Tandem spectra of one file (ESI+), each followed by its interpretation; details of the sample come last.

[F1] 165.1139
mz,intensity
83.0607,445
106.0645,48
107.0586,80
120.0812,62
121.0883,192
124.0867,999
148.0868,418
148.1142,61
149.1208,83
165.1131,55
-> Best ion formula, uncertain: C8H13N4+. Confidence 0.81. Retention 13.1 min.
Fragment ions: 83.0607: C4H7N2+ loss of C4H6N2; 106.0645: C7H8N+ loss of CH5N3; 124.0867: C6H10N3+ loss of C2H3N; 148.0868: C8H10N3+ loss of NH3; 165.1131: C8H13N4+ (precursor)

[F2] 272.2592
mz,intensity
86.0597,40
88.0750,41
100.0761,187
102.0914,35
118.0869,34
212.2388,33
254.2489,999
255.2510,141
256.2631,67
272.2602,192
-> Likely formula C16H33NO2 ([M+H]+, ion C16H34NO2+). Confidence 0.80. Retention 5.9 min.
Possible structures for C16H33NO2 [M+H]+ (probability): CCCCCCCCCCCCN1CCOC(O)C1 (in silico): 0.11; not listed: 0.89
Fragment ions: 86.0597: C4H8NO+ loss of C12H26O; 88.0750: C4H10NO+ loss of C12H24O; 100.0761: C5H10NO+ loss of C11H24O; 254.2489: C16H32NO+ loss of H2O; 272.2602: C16H34NO2+ (precursor)

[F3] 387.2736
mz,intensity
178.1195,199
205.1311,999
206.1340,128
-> Ion formula C20H36N4NaO2+; adduct and structure open. Confidence 0.98. Retention 4.2 min.
Fragment ions: 178.1195: C9H17NNaO+; 205.1311: C10H18N2NaO+ loss of C10H18N2O

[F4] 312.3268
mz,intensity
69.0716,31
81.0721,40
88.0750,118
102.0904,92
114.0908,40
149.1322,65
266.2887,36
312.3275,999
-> Likely formula C20H41NO ([M+H]+, ion C20H42NO+). Confidence 0.93. Retention 9.8 min.
Possible structures for C20H41NO [M+H]+ (probability): Icosanamide, CCCCCCCCCCCCCCCCCCCC(N)=O: 0.16; 4-hexadecylmorpholine, CCCCCCCCCCCCCCCCN1CCOCC1: 0.12; not listed: 0.72
Fragment ions: 88.0750: C4H10NO+; 102.0904: C5H12NO+; 114.0908: C6H12NO+ loss of C14H30; 149.1322: C11H17+ loss of C9H25NO; 312.3275: C20H42NO+ (precursor)

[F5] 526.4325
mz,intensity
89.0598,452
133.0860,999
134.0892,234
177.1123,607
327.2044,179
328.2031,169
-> Likely formula C27H56O8 ([M+NH4]+, ion C27H60NO8+). Likely class: Organooxygen compounds. Confidence 0.95. Retention 8.1 min.
Possible structures for C27H56O8 [M+NH4]+ (probability): CCCCCCCCCCCCCOCCOCCOCCOCCOCCOCCOCCO: 0.19; CCCCCCCCCCCC(C)OCCOCCOCCOCCOCCOCCOCCO (in silico): 0.10; not listed: 0.71

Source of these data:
MS platform: maXis
Study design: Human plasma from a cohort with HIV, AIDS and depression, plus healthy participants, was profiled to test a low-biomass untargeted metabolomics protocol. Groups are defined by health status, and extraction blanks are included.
This injection: method: C18 reverse phase, positive ESI, Bruker maXis Impact HD; run type: blank
Data set: U19 - HNRC Plasma HIV and Depression - Updated Project - ReDU
